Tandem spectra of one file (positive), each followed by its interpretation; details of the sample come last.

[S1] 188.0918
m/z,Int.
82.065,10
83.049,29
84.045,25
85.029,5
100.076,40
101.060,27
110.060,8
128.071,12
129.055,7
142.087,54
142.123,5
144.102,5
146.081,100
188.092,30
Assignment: Composition C8H14NO4+; not identified further. (p = 0.99). RT = 2.5 min.
Peak formulas, by exact mass: 82.065: C5H8N+; 83.049: C5H7O+; 84.045: C4H6NO+; 85.029: C4H5O2+; 100.076: C5H10NO+ (C3H4O3 lost); 101.060: C5H9O2+ (C3H5NO2 lost); 110.060: C6H8NO+ (C2H6O3 lost); 128.071: C6H10NO2+ (C2H4O2 lost); 129.055: C6H9O3+ (C2H5NO lost); 142.087: C7H12NO2+ (CH2O2 lost); 144.102: C7H14NO2+ (CO2 lost); 146.081: C6H12NO3+ (C2H2O lost); 188.092: precursor

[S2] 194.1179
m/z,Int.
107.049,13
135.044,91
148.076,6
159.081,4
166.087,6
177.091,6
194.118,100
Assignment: Composition C11H16NO2+; not identified further. (p = 0.99). RT = 2.5 min.
Peak formulas, by exact mass: 107.049: C7H7O+ (C4H9NO lost); 135.044: C8H7O2+ (C3H9N lost); 148.076: C9H10NO+ (C2H6O lost); 159.081: C11H11O+ (H2O + NH3 lost); 166.087: C9H12NO2+ (C2H4 lost); 177.091: C11H13O2+ (NH3 lost); 194.118: precursor

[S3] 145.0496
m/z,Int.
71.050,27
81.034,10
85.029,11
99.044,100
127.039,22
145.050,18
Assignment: Composition C6H9O4+; not identified further. (p = 1.00). RT = 2.3 min.
Peak formulas, by exact mass: 71.050: C4H7O+ (C2H2O3 lost); 81.034: C5H5O+ (CH2O2 + H2O lost); 85.029: C4H5O2+ (C2H4O2 lost); 99.044: C5H7O2+ (CH2O2 lost); 127.039: C6H7O3+ (H2O lost); 145.050: precursor

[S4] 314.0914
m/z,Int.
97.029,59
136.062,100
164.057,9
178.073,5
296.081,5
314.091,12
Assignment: Neutral formula C11H15N5O4S ([M+H]+); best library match 5'-Deoxy-5'-(methylsulfinyl)adenosine, SMILES c12ncnc(N)c1ncn2C1OC(CS(C)=O)C(O)C1O. Belongs to 5'-deoxyribonucleosides. RT = 2.3 min.
Peak formulas, by exact mass: 97.029: C5H5O2+; 136.062: C5H6N5+ protonated adenine; 164.057: C6H6N5O+; 178.073: C7H8N5O+; 314.091: precursor

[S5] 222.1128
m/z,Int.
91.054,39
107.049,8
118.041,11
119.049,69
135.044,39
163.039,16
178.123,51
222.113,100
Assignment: Composition C12H16NO3+; not identified further. (p = 1.00). RT = 2.4 min.
Peak formulas, by exact mass: 91.054: C7H7+; 107.049: C7H7O+; 118.041: C8H6O+•; 119.049: C8H7O+; 135.044: C8H7O2+ (C4H9NO lost); 163.039: C9H7O3+ (C3H9N lost); 178.123: C11H16NO+ (CO2 lost); 222.113: precursor

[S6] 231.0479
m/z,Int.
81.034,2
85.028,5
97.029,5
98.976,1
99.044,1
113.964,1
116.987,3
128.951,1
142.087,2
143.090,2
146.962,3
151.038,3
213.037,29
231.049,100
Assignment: C7H12NaO7+; most likely C7H12O7 as [M+Na]+. No structure assigned. (p = 0.98). RT = 2.1 min.
Peak formulas, by exact mass: 81.034: C5H5O+; 85.028: C4H5O2+; 97.029: C5H5O2+; 99.044: C5H7O2+; 151.038: C6H8NaO3+ (CH4O4 lost); 213.037: C7H10NaO6+ (H2O lost); 231.049: precursor

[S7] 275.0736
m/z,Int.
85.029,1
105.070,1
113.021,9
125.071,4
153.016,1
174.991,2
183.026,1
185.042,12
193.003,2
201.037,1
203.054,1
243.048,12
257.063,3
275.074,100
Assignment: C9H16NaO8+; most likely C9H16O8 as [M+Na]+. No structure assigned. (p = 0.95). RT = 2.3 min.
Peak formulas, by exact mass: 85.029: C4H5O2+; 105.070: C8H9+; 113.021: C3H6NaO3+; 153.016: C5H6NaO4+; 183.026: C6H8NaO5+ (C3H8O3 lost); 185.042: C6H10NaO5+ (C3H6O3 lost); 201.037: C6H10NaO6+ (C3H6O2 lost); 203.054: C6H12NaO6+ (C3H4O2 lost); 243.048: C8H12NaO7+ (CH4O lost); 257.063: C9H14NaO7+ (H2O lost); 275.074: precursor

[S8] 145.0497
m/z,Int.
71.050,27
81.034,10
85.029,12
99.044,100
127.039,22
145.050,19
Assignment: Composition C6H9O4+; not identified further. (p = 1.00). RT = 2.5 min.
Peak formulas, by exact mass: 71.050: C4H7O+ (C2H2O3 lost); 81.034: C5H5O+ (CH2O2 + H2O lost); 85.029: C4H5O2+ (C2H4O2 lost); 99.044: C5H7O2+ (CH2O2 lost); 127.039: C6H7O3+ (H2O lost); 145.050: precursor

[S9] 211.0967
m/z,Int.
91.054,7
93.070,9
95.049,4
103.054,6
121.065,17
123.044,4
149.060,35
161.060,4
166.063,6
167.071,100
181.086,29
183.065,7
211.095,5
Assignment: Composition C11H15O4+; not identified further. (p = 1.00). RT = 2.2 min.
Peak formulas, by exact mass: 91.054: C7H7+; 93.070: C7H9+; 95.049: C6H7O+; 103.054: C8H7+; 121.065: C8H9O+ (C3H6O3 lost); 123.044: C7H7O2+ (C4H8O2 lost); 149.060: C9H9O2+ (C2H6O2 lost); 161.060: C10H9O2+ (CH6O2 lost); 167.071: C9H11O3+ (C2H4O lost); 181.086: C10H13O3+ (CH2O lost); 183.065: C9H11O4+ (C2H4 lost); 211.095: precursor

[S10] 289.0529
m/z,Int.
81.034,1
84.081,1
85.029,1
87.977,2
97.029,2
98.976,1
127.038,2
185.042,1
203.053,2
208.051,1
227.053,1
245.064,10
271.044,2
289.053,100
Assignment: C9H14NaO9+; most likely C9H14O9 as [M+Na]+. No structure assigned. (p = 0.95). RT = 2.1 min.
Peak formulas, by exact mass: 81.034: C5H5O+; 85.029: C4H5O2+; 97.029: C5H5O2+; 127.038: C6H7O3+; 185.042: C6H10NaO5+; 203.053: C6H12NaO6+ (C3H2O3 lost); 227.053: C8H12NaO6+ (CH2O3 lost); 245.064: C8H14NaO7+ (CO2 lost); 271.044: C9H12NaO8+ (H2O lost); 289.053: precursor
Possible structures for C9H14O9 [M+Na]+ (probability): 0.24 O=C(O)CC(=O)OCC1OC(O)C(O)C(O)C1O; 0.05 O=CC(O)C(O)C(O)C(O)COC(=O)CC(=O)O; 0.71 something else

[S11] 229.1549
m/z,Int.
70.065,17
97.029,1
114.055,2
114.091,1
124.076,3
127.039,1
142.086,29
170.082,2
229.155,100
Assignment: Composition C11H21N2O3+; not identified further. (p = 0.96). RT = 2.2 min.
Peak formulas, by exact mass: 70.065: C4H8N+; 97.029: C5H5O2+; 114.055: C5H8NO2+; 114.091: C6H12NO+; 124.076: C7H10NO+; 127.039: C6H7O3+; 142.086: C7H12NO2+ (C4H9NO lost); 170.082: C8H12NO3+ (C3H9N lost); 229.155: precursor
Possible structures (probability): 0.27 Tmap, CC(C(=O)N1CCCC1C(=O)[O-])[N+](C)(C)C as [M]+; 0.05 C[N+](C)(C)CCC(=O)N1CCCC1C(=O)O as [M]+ (in silico); 0.68 something else

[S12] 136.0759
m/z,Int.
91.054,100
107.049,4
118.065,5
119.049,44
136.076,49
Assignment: Composition C8H10NO+; not identified further. (p = 1.00). RT = 2.1 min.
Peak formulas, by exact mass: 91.054: C7H7+ (CH3NO lost); 107.049: C7H7O+ (CH3N lost); 118.065: C8H8N+ (H2O lost); 119.049: C8H7O+ (NH3 lost); 136.076: precursor

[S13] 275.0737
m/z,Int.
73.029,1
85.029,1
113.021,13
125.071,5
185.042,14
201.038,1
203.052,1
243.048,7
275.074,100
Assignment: C9H16NaO8+; most likely C9H16O8 as [M+Na]+. No structure assigned. (p = 0.99). RT = 2.2 min.
Peak formulas, by exact mass: 73.029: C3H5O2+; 85.029: C4H5O2+; 113.021: C3H6NaO3+; 185.042: C6H10NaO5+ (C3H6O3 lost); 201.038: C6H10NaO6+ (C3H6O2 lost); 203.052: C6H12NaO6+ (C3H4O2 lost); 243.048: C8H12NaO7+ (CH4O lost); 275.074: precursor

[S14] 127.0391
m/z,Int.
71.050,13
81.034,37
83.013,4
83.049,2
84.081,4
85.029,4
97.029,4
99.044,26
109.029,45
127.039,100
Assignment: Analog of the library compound (Cc1cc(O)c(C)o1); mass difference +13.9793, +O -H2. So [M+H]+ of C6H6O3. Suggests CH2 oxidized to a carbonyl. The formula is firmer than the structure. RT = 1.9 min.
Peak formulas, by exact mass: 71.050: C4H7O+ (C2O2 lost); 81.034: C5H5O+ (CH2O2 lost); 83.013: C4H3O2+ (C2H4O lost); 85.029: C4H5O2+ (C2H2O lost); 99.044: C5H7O2+ (CO lost); 109.029: C6H5O2+ (H2O lost); 127.039: precursor

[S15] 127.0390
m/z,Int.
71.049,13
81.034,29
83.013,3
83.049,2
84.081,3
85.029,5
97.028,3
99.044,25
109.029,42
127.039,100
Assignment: Composition C6H7O3+; not identified further. (p = 1.00). RT = 2.4 min.
Peak formulas, by exact mass: 71.049: C4H7O+ (C2O2 lost); 81.034: C5H5O+ (CH2O2 lost); 83.013: C4H3O2+ (C2H4O lost); 83.049: C5H7O+ (CO2 lost); 85.029: C4H5O2+ (C2H2O lost); 97.028: C5H5O2+ (CH2O lost); 99.044: C5H7O2+ (CO lost); 109.029: C6H5O2+ (H2O lost); 127.039: precursor

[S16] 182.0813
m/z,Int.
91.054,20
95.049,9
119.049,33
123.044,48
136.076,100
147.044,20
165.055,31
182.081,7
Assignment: Composition C9H12NO3+; not identified further. Likely class: Carboxylic acids and derivatives. (p = 1.00). RT = 2.1 min.
Peak formulas, by exact mass: 91.054: C7H7+ (C2H5NO3 lost); 95.049: C6H7O+ (C3H5NO2 lost); 119.049: C8H7O+ (CH5NO2 lost); 123.044: C7H7O2+ (C2H5NO lost); 136.076: C8H10NO+ (CH2O2 lost); 147.044: C9H7O2+ (H2O + NH3 lost); 165.055: C9H9O3+ (NH3 lost); 182.081: precursor

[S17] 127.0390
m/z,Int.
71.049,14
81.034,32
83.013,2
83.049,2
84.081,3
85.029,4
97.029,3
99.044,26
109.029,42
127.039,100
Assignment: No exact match. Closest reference: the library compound, Cc1cc(O)c(C)o1 ([M+H]+ 113.0597), shifted by +13.9793 (+O -H2). So [M+H]+ of C6H6O3. Probably CH2 oxidized to a carbonyl; the site is not known. The scaffold is a hypothesis. RT = 2.2 min.
Peak formulas, by exact mass: 71.049: C4H7O+ (C2O2 lost); 81.034: C5H5O+ (CH2O2 lost); 83.013: C4H3O2+ (C2H4O lost); 85.029: C4H5O2+ (C2H2O lost); 99.044: C5H7O2+ (CO lost); 109.029: C6H5O2+ (H2O lost); 127.039: precursor

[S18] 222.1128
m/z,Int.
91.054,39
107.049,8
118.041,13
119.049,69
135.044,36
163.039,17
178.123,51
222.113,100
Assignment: Composition C12H16NO3+; not identified further. (p = 1.00). RT = 2.2 min.
Peak formulas, by exact mass: 91.054: C7H7+; 107.049: C7H7O+; 118.041: C8H6O+•; 119.049: C8H7O+; 135.044: C8H7O2+ (C4H9NO lost); 163.039: C9H7O3+ (C3H9N lost); 178.123: C11H16NO+ (CO2 lost); 222.113: precursor

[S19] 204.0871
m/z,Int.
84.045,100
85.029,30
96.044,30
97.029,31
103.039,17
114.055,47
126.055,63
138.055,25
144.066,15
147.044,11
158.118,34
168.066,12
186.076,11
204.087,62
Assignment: Composition C8H14NO5+; not identified further. Likely class: Organooxygen compounds. (p = 1.00). RT = 2.1 min.
Peak formulas, by exact mass: 84.045: C4H6NO+; 85.029: C4H5O2+; 96.044: C5H6NO+; 97.029: C5H5O2+; 103.039: C4H7O3+; 114.055: C5H8NO2+ (C3H6O3 lost); 126.055: C6H8NO2+ (C2H6O3 lost); 138.055: C7H8NO2+ (CH6O3 lost); 144.066: C6H10NO3+ (C2H4O2 lost); 168.066: C8H10NO3+ (2 H2O lost); 186.076: C8H12NO4+ (H2O lost); 204.087: precursor

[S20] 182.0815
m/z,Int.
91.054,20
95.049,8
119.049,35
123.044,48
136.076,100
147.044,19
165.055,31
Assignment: Level 2: Tyrosine | C9H11NO3 | [M+H]+ | NC(Cc1ccc(O)cc1)C(=O)O. Belongs to Organic acids and derivatives > Carboxylic acids and derivatives. RT = 2.0 min.
Peak formulas, by exact mass: 91.054: C7H7+ (C2H5NO3 lost); 95.049: C6H7O+ (C3H5NO2 lost); 119.049: C8H7O+ (CH5NO2 lost); 123.044: C7H7O2+ (C2H5NO lost); 136.076: C8H10NO+ (CH2O2 lost); 147.044: C9H7O2+ (H2O + NH3 lost); 165.055: C9H9O3+ (NH3 lost)

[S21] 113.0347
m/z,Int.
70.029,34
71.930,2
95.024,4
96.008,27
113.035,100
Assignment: Composition C4H5N2O2+; not identified further. Likely class: Diazines. (p = 1.00). RT = 2.1 min.
Peak formulas, by exact mass: 70.029: C3H4NO+ (HNCO lost); 95.024: C4H3N2O+ (H2O lost); 96.008: C4H2NO2+ (NH3 lost); 113.035: precursor

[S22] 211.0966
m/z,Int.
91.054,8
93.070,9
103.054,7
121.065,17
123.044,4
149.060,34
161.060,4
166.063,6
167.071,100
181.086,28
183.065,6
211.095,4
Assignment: Composition C11H15O4+; not identified further. (p = 1.00). RT = 2.5 min.
Peak formulas, by exact mass: 91.054: C7H7+; 93.070: C7H9+; 103.054: C8H7+; 121.065: C8H9O+ (C3H6O3 lost); 123.044: C7H7O2+ (C4H8O2 lost); 149.060: C9H9O2+ (C2H6O2 lost); 161.060: C10H9O2+ (CH6O2 lost); 167.071: C9H11O3+ (C2H4O lost); 181.086: C10H13O3+ (CH2O lost); 183.065: C9H11O4+ (C2H4 lost); 211.095: precursor

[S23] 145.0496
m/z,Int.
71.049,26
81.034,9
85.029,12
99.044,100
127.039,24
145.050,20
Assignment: Composition C6H9O4+; not identified further. (p = 1.00). RT = 2.2 min.
Peak formulas, by exact mass: 71.049: C4H7O+ (C2H2O3 lost); 81.034: C5H5O+ (CH2O2 + H2O lost); 85.029: C4H5O2+ (C2H4O2 lost); 99.044: C5H7O2+ (CH2O2 lost); 127.039: C6H7O3+ (H2O lost); 145.050: precursor

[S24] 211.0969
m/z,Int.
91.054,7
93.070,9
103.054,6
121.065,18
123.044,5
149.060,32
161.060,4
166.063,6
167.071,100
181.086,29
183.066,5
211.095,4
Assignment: Composition C11H15O4+; not identified further. (p = 1.00). RT = 2.0 min.
Peak formulas, by exact mass: 91.054: C7H7+; 93.070: C7H9+; 103.054: C8H7+; 121.065: C8H9O+ (C3H6O3 lost); 123.044: C7H7O2+ (C4H8O2 lost); 149.060: C9H9O2+ (C2H6O2 lost); 161.060: C10H9O2+ (CH6O2 lost); 167.071: C9H11O3+ (C2H4O lost); 181.086: C10H13O3+ (CH2O lost); 183.066: C9H11O4+ (C2H4 lost); 211.095: precursor

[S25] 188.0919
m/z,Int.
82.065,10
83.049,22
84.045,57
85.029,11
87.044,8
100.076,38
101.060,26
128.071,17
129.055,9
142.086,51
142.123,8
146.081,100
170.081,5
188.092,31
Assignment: C8H14NO4+; most likely C8H13NO4 as [M+H]+. No structure assigned. (p = 0.92). RT = 2.3 min.
Peak formulas, by exact mass: 82.065: C5H8N+; 83.049: C5H7O+; 84.045: C4H6NO+; 85.029: C4H5O2+; 87.044: C4H7O2+; 100.076: C5H10NO+ (C3H4O3 lost); 101.060: C5H9O2+ (C3H5NO2 lost); 128.071: C6H10NO2+ (C2H4O2 lost); 129.055: C6H9O3+ (C2H5NO lost); 142.086: C7H12NO2+ (CH2O2 lost); 146.081: C6H12NO3+ (C2H2O lost); 170.081: C8H12NO3+ (H2O lost); 188.092: precursor
Possible structures for C8H13NO4 [M+H]+ (probability): 0.09 5-(acetamidomethyl)oxolane-2-carboxylic acid, CC(=O)NCC1CCC(C(=O)O)O1; 0.04 6-acetamido-2-oxohexanoic acid, CC(=O)NCCCCC(=O)C(=O)O; 0.87 something else

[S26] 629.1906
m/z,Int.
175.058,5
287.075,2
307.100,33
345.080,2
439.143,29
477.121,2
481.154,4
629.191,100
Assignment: C22H38NaO19+; most likely C22H38O19 as [M+Na]+. No structure assigned. Likely class: Organooxygen compounds. (p = 0.99). RT = 2.3 min.
Peak formulas, by exact mass: 175.058: C5H12NaO5+; 287.075: C10H16NaO8+; 307.100: C10H20NaO9+; 345.080: C12H18NaO10+; 439.143: C15H28NaO13+; 477.121: C17H26NaO14+; 629.191: precursor
Possible structures for C22H38O19 [M+Na]+ (probability): 0.45 COC1C(C(=O)O)OC(OC2C(OC3COC(OC(CO)C(O)C(O)CO)C(O)C3O)OCC(O)C2O)C(O)C1O; 0.55 something else

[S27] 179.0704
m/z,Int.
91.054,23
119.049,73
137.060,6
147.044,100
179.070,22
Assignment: Composition C10H11O3+; not identified further. (p = 1.00). RT = 2.3 min.
Peak formulas, by exact mass: 91.054: C7H7+ (C3H4O3 lost); 119.049: C8H7O+ (C2H4O2 lost); 137.060: C8H9O2+ (C2H2O lost); 147.044: C9H7O2+ (CH4O lost); 179.070: precursor

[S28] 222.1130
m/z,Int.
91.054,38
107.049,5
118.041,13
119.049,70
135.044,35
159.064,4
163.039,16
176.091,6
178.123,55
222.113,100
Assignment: Composition C12H16NO3+; not identified further. (p = 1.00). RT = 2.1 min.
Peak formulas, by exact mass: 91.054: C7H7+; 107.049: C7H7O+; 118.041: C8H6O+•; 119.049: C8H7O+; 135.044: C8H7O2+ (C4H9NO lost); 163.039: C9H7O3+ (C3H9N lost); 178.123: C11H16NO+ (CO2 lost); 222.113: precursor

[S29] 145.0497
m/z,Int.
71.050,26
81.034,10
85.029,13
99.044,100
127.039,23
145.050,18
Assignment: Composition C6H9O4+; not identified further. (p = 1.00). RT = 2.0 min.
Peak formulas, by exact mass: 71.050: C4H7O+ (C2H2O3 lost); 81.034: C5H5O+ (CH2O2 + H2O lost); 85.029: C4H5O2+ (C2H4O2 lost); 99.044: C5H7O2+ (CH2O2 lost); 127.039: C6H7O3+ (H2O lost); 145.050: precursor

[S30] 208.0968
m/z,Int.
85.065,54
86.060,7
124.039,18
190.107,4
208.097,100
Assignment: C11H14NO3+; most likely C11H13NO3 as [M+H]+. No structure assigned. (p = 0.75). RT = 2.4 min.
Peak formulas, by exact mass: 85.065: C5H9O+; 86.060: C4H8NO+; 124.039: C6H6NO2+ (C5H8O lost); 208.097: precursor
Possible structures for C11H13NO3 [M+H]+ (probability): 0.17 thurfyl nicotinate, O=C(OCC1CCCO1)c1cccnc1; 0.83 something else

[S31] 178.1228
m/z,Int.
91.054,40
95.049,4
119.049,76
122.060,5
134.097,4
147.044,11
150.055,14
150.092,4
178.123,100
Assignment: Composition C11H16NO+; not identified further. (p = 1.00). RT = 2.3 min.
Peak formulas, by exact mass: 91.054: C7H7+ (C4H9NO lost); 95.049: C6H7O+ (C5H9N lost); 119.049: C8H7O+ (C3H9N lost); 122.060: C7H8NO+ (C4H8 lost); 134.097: C9H12N+ (C2H4O lost); 150.092: C9H12NO+ (C2H4 lost); 178.123: precursor

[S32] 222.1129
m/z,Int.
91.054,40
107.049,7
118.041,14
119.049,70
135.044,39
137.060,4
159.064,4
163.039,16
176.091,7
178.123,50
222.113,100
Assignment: Composition C12H16NO3+; not identified further. (p = 1.00). RT = 1.9 min.
Peak formulas, by exact mass: 91.054: C7H7+; 107.049: C7H7O+; 118.041: C8H6O+•; 119.049: C8H7O+; 135.044: C8H7O2+ (C4H9NO lost); 137.060: C8H9O2+ (C4H7NO lost); 163.039: C9H7O3+ (C3H9N lost); 178.123: C11H16NO+ (CO2 lost); 222.113: precursor

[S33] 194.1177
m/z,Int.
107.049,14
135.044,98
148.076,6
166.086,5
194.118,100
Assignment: Composition C11H16NO2+; not identified further. (p = 1.00). RT = 2.3 min.
Peak formulas, by exact mass: 107.049: C7H7O+ (C4H9NO lost); 135.044: C8H7O2+ (C3H9N lost); 148.076: C9H10NO+ (C2H6O lost); 166.086: C9H12NO2+ (C2H4 lost); 194.118: precursor

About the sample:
Study organism: Solanum lycopersicum
Acquired on: Q Exactive
Extract: methanol-water (1:1)
Method: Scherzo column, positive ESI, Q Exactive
Dataset: Tomato Endophyte Positive Mode
